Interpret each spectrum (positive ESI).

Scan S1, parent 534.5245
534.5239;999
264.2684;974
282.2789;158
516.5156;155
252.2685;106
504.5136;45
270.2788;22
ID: Fragments: 516.5156 C35H66NO+, 282.2789 C18H36NO+, 264.2684 C18H34N+. The ion is C35H68NO2+. Confidence 1.00. Retention time: 7.1 min.

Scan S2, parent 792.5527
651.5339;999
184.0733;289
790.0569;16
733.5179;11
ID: The ion is C45H79NO8P+. Likely class: Glycerophospholipids. Confidence 0.99. Retention time: 7.0 min.

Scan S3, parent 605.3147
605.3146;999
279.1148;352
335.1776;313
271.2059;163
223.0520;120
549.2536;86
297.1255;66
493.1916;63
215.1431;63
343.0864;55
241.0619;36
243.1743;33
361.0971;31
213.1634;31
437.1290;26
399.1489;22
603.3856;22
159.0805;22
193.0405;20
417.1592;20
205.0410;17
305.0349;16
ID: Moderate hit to Bis (2,4-di-tert-butylphenyl) pentaerythritol diphosphite, C1OP(Oc2ccc(C(C)(C)C)cc2C(C)(C)C)OCC12COP(Oc1ccc(C(C)(C)C)cc1C(C)(C)C)OC2; C33H50O6P2 as [M+H]+. The formula is firmer than the structure. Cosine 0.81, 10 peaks. Retention time: 7.2 min.

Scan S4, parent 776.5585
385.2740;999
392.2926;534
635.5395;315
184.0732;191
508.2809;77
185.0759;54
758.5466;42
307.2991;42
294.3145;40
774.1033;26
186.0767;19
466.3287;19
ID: Assigned ions: 758.5466 C45H77NO6P+, 508.2809 C27H43NO6P+, 385.2740 C25H37O3+, 307.2991 C21H39O+, 184.0732 C5H15NO4P+. The ion is C45H79NO7P+. Likely class: Glycerophospholipids. Confidence 1.00. Retention time: 7.3 min.

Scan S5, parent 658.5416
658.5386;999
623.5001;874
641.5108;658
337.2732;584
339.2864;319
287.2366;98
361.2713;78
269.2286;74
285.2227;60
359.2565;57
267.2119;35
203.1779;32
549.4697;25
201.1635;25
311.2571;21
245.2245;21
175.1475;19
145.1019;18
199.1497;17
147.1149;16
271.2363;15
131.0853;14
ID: DG 18:2_20:4, C41H68O5, [M+NH4]+; diacylglycerol by its class-specific fragments. Retention time: 7.3 min.

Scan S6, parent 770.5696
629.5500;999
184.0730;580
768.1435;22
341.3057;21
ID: The ion is C43H81NO8P+. Confidence 1.00. Retention time: 7.3 min.

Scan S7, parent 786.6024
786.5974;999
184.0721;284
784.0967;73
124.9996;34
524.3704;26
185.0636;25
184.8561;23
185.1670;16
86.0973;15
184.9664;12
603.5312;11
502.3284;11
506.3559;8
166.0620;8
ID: Lipid: PC 36:2 (C44H84NO8P, [M+H]+). Retention time: 7.0 min.

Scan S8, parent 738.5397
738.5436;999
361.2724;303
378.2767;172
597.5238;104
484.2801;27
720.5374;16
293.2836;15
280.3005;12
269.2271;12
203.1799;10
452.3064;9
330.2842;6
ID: Main product ions: 597.5238 C40H69O3+, 484.2801 C25H43NO6P+, 378.2767 C19H41NO4P+, 361.2724 C23H37O3+, 293.2836 C20H37O+, 280.3005 C19H38N+. Likely formula C42H76NO7P ([M+H]+, ion C42H77NO7P+). Likely class: Glycerophospholipids. Confidence 0.99. Retention time: 7.0 min.

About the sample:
Material: pooled human plasma standard
Method: QTOF positive mode
Run type: standard
Data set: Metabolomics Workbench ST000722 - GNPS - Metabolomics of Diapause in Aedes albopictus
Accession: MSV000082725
